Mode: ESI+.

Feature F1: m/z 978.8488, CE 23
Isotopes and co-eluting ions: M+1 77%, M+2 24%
# HIGH (50-100%)
102.128
# MID (15-50%)
202.078
# LOW (0-15%)
103.131, 125.144, 129.905, 349.028, 540.834, 567.885, 858.826 [C56H108NO4+], 962.880
Interpretation: Ion formula C63H112NO6+; adduct and structure open. Confidence 0.95. Eluted at 11.1 min.

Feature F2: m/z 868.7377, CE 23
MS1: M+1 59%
# HIGH (50-100%)
523.472 [C33H63O4+]
# MID (15-50%)
102.128, 202.078, 595.470 [C39H63O4+], 623.505 [C41H67O4+]
# LOW (0-15%)
106.108, 240.066 [C14H10NO3+], 285.242 [C17H33O3+], 313.273 [C19H37O3+], 451.685, 585.755, 599.029, 707.581, 800.689
Interpretation: Ion formula C55H98NO6+; adduct and structure open. Likely class: Glycerolipids. Confidence 0.99. Eluted at 11.4 min.

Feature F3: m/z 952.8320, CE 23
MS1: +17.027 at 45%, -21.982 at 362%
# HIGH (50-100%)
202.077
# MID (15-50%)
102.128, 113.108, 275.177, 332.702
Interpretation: Ion formula C61H110NO6+; adduct and structure open. Likely class: Glycerolipids. Confidence 0.93. Eluted at 11.6 min.

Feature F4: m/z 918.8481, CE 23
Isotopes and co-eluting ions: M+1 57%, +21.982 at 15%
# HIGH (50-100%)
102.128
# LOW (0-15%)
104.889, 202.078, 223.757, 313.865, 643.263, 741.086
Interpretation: Ion formula C58H112NO6+; adduct and structure open. Likely class: Glycerolipids. Confidence 0.91. Eluted at 11.7 min.

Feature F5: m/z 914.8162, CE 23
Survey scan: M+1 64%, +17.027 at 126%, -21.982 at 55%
# HIGH (50-100%)
202.078
# MID (15-50%)
102.128, 145.164, 198.255, 203.083, 564.157, 570.511 [C34H68NO5+], 694.390
Interpretation: Ion formula C58H108NO6+; adduct and structure open. Confidence 0.96. Eluted at 11.7 min.

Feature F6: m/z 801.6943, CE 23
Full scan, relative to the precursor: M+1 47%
# HIGH (50-100%)
801.694 [C49H94NaO6+ precursor]
# LOW (0-15%)
202.078, 523.473 [C33H63O4+], 545.455 [C33H62NaO4+], 551.502, 573.486 [C35H66NaO4+]
Interpretation: Ion C49H94NaO6+, likely [M+Na]+ of C49H94O6; structure open. Confidence 0.99. Eluted at 11.7 min.

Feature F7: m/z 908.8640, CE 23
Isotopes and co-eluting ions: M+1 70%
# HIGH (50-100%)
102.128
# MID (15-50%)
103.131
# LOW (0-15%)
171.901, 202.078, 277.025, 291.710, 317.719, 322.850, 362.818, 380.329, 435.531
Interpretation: Ion formula C57H114NO6+; adduct and structure open. Confidence 0.99. Eluted at 12.2 min.

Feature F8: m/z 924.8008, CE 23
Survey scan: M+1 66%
# HIGH (50-100%)
579.535 [C37H71O4+]
# MID (15-50%)
623.502 [C41H67O4+], 651.536 [C43H71O4+], 856.745
# LOW (0-15%)
102.128, 103.131, 141.068, 202.078, 222.153, 293.228, 303.337, 311.239, 313.274, 341.306, 346.084, 436.861, 558.926, 578.258, 580.539
Interpretation: Ion formula C59H106NO6+; adduct and structure open. Likely class: Glycerolipids. Confidence 0.99. Eluted at 12.3 min.

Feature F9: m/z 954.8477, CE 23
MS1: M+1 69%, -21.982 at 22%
# HIGH (50-100%)
603.534 [C39H71O4+], 655.565 [C43H75O4+]
# MID (15-50%)
202.078, 629.551 [C41H73O4+]
# LOW (0-15%)
102.128, 107.901, 163.895, 182.804, 299.275, 373.310 [C25H41O2+], 470.816, 519.442 [C33H59O4+], 577.520 [C37H69O4+], 605.552 [C42H71NO+•], 627.537, 631.565 [C41H75O4+], 653.548 [C43H73O4+], 656.568, 657.584, 726.649, 879.805, 900.210
Interpretation: Ion formula C61H112NO6+; adduct and structure open. Likely class: Glycerolipids. Confidence 0.99. Eluted at 12.7 min.

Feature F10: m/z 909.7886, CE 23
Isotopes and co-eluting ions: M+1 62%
# HIGH (50-100%)
909.788 [C57H106NaO6+ precursor]
# LOW (0-15%)
102.128, 202.078, 603.536 [C39H71O4+], 605.551 [C39H73O4+], 625.516 [C39H70NaO4+], 627.531 [C39H72NaO4+], 653.550 [C41H74NaO4+]
Interpretation: Ion C57H106NaO6+, likely [M+Na]+ of C57H106O6; structure open. Likely class: Glycerolipids. Confidence 0.93. Eluted at 12.7 min.

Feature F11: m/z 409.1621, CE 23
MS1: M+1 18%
# HIGH (50-100%)
409.162 [C22H26NaO6+ precursor]
# MID (15-50%)
202.078
# LOW (0-15%)
65.910, 123.989, 150.148, 221.967, 271.109 [C18H16NaO+], 327.962
Interpretation: Ion formula C22H26NaO6+; adduct and structure open. This ion alone may not settle the call. Confidence 0.90. Eluted at 14.0 min.

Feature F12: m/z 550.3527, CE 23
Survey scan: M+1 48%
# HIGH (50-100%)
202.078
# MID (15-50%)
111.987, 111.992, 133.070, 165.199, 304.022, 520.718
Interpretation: No confident match or formula. Eluted at 14.5 min.

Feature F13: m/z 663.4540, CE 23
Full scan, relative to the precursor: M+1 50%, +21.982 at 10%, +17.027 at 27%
# HIGH (50-100%)
551.328 [C34H48O4P+], 607.391 [C38H56O4P+ (C4H8 lost)]
# MID (15-50%)
495.266 [C30H40O4P+], 663.453 [C42H64O4P+ precursor]
# LOW (0-15%)
104.846, 202.078, 279.758, 380.352, 381.356, 554.873, 608.392
Interpretation: Ion formula C42H64O4P+; adduct and structure open. Likely class: Organic phosphoric acids and derivatives. Confidence 0.92. Eluted at 14.6 min.

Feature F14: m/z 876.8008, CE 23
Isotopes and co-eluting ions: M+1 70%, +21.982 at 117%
# HIGH (50-100%)
577.518 [C37H69O4+], 603.534 [C39H71O4+]
# MID (15-50%)
202.078, 575.506
# LOW (0-15%)
92.089, 102.128, 179.126, 383.002, 577.575, 578.521, 579.532, 636.500, 751.041
Interpretation: Ion formula C55H106NO6+; adduct and structure open. Likely class: Glycerolipids. Confidence 1.00. Eluted at 14.6 min.

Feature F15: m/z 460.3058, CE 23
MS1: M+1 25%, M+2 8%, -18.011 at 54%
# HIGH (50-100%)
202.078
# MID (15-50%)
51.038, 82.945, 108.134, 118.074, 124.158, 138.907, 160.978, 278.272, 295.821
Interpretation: Unassigned. Eluted at 15.1 min.

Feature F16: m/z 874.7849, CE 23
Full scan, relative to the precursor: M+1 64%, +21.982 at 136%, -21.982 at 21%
# HIGH (50-100%)
575.503 [C37H67O4+], 577.519 [C37H69O4+], 601.517 [C39H69O4+]
# MID (15-50%)
202.078, 576.505
# LOW (0-15%)
102.128, 228.986, 282.842, 298.270, 361.315, 445.821
Interpretation: Ion formula C55H104NO6+; adduct and structure open. Likely class: Glycerolipids. Confidence 1.00. Eluted at 15.3 min.

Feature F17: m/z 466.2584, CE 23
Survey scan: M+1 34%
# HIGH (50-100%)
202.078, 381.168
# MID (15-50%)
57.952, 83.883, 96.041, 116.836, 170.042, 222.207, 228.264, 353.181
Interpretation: Unknown. Eluted at 21.5 min.

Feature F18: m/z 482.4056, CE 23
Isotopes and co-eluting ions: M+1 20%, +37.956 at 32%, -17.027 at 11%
# HIGH (50-100%)
283.175 [C12H27O7+]
# MID (15-50%)
89.060, 133.086, 202.078
# LOW (0-15%)
62.038, 155.941, 174.075 [C7H12NO4+], 177.113, 201.812, 212.118
Interpretation: Ion C25H56NO7+, likely [M+NH4]+ of C25H52O7; structure open. Confidence 0.95. Eluted at 26.8 min.
Chance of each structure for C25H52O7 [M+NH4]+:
- CCCCCCCCCCCCCOCCOCCOCCOCCOCCOCCO, p=12%
- CCCCCCCCCCCC(C)OCCOCCOCCOCCOCCOCCO (in silico), p=6%
- none of these, p=82%

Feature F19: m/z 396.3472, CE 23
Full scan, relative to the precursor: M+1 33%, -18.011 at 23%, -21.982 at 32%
# HIGH (50-100%)
116.107 [C6H14NO+], 134.118 [C6H16NO2+], 202.078, 378.338 [C24H44NO2+ (H2O lost)], 396.349 [C24H46NO3+ precursor]
# MID (15-50%)
113.976, 131.130, 203.250, 368.988
Interpretation: Ion C24H46NO3+, likely [M+H]+ of C24H45NO3; structure open. Confidence 0.94. Eluted at 27.0 min.
Chance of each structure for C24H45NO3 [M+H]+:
- CCCCCC=CCC=CCCCCCCCC(=O)N(CCCO)CCCO (in silico), p=15%
- none of these, p=85%

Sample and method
Organism or sample type: Homo sapiens
Mass spectrometer: Thermo Orbitrap Exploris 240
Preparation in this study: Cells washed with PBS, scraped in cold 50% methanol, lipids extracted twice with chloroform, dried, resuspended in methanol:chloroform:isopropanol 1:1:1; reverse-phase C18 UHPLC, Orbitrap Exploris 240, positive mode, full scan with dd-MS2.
Treatment: HCMV infection (TB40/E-GFP)
Material: cultured fibroblast cells
Strain: HFF-hTERT fibroblasts
Time: 24 hours post infection
Sample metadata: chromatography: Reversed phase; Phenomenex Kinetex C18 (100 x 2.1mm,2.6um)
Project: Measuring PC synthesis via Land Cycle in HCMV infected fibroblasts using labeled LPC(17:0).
